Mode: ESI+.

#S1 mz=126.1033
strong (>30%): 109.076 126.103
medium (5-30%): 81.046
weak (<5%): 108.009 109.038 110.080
Likely formula C6H11N3 ([M+H]+, ion C6H12N3+). Elutes at 0.3 min.
Assigned peaks: 126.103 = C6H12N3+ (precursor); 109.076 = C6H9N2+ loss of NH3

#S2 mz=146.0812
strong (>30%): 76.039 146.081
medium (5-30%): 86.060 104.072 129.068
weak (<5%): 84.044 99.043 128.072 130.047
Likely formula C6H11NO3 ([M+H]+, ion C6H12NO3+). Elutes at 0.5 min.
Assigned peaks: 146.081 = C6H12NO3+ (precursor); 128.072 = C6H10NO2+ loss of H2O; 99.043 = C5H7O2+ loss of CH5NO; 86.060 = C4H8NO+ loss of C2H4O2; 84.044 = C4H6NO+ loss of C2H6O2; 76.039 = C2H6NO2+ loss of C4H6O
Ranked candidates for C6H11NO3 [M+H]+: N-Isobutyrylglycine, CC(C)C(=O)NCC(=O)O, p=0.09; N-butyrylglycine, CCCC(=O)NCC(=O)O, p=0.07; not listed, p=0.84

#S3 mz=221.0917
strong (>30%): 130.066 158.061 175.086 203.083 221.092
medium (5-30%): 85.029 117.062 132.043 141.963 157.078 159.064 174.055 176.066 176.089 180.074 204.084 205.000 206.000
Likely formula C11H12N2O3 ([M+H]+, ion C11H13N2O3+). Elutes at 0.5 min.
Assigned peaks: 221.092 = C11H13N2O3+ (precursor); 203.083 = C11H11N2O2+ loss of H2O; 175.086 = C10H11N2O+ loss of CH2O2; 174.055 = C10H8NO2+ loss of CH5NO; 158.061 = C10H8NO+ loss of CH5NO2; 130.066 = C9H8N+ loss of C2H5NO3; 85.029 = C4H5O2+ loss of C7H8N2O

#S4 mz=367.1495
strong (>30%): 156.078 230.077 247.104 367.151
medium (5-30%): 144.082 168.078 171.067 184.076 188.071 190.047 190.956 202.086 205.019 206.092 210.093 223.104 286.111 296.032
Unknown. Elutes at 0.7 min.

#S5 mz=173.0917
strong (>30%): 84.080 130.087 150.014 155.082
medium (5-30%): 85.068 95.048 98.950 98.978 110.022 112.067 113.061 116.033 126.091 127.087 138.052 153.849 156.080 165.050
Likely formula C7H12N2O3 ([M+H]+, ion C7H13N2O3+). Elutes at 1.4 min.
Assigned peaks: 155.082 = C7H11N2O2+ loss of H2O; 130.087 = C6H12NO2+ loss of HNCO; 127.087 = C6H11N2O+ loss of CH2O2; 113.061 = C6H9O2+ loss of CH4N2O; 110.022 = C5H4NO2+ loss of C2H9NO; 95.048 = C6H7O+ loss of CH6N2O2; 84.080 = C5H10N+ loss of C2H3NO3

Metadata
Organism or sample type: Mus musculus
Mass spectrometer: Bruker impact HD (Q-TOF)
Preparation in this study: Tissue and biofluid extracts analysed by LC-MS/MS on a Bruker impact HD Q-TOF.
Treatment: poly(I:C) (maternal immune stimulation)
Material: urine
Time: embryonic day 17.5
Study: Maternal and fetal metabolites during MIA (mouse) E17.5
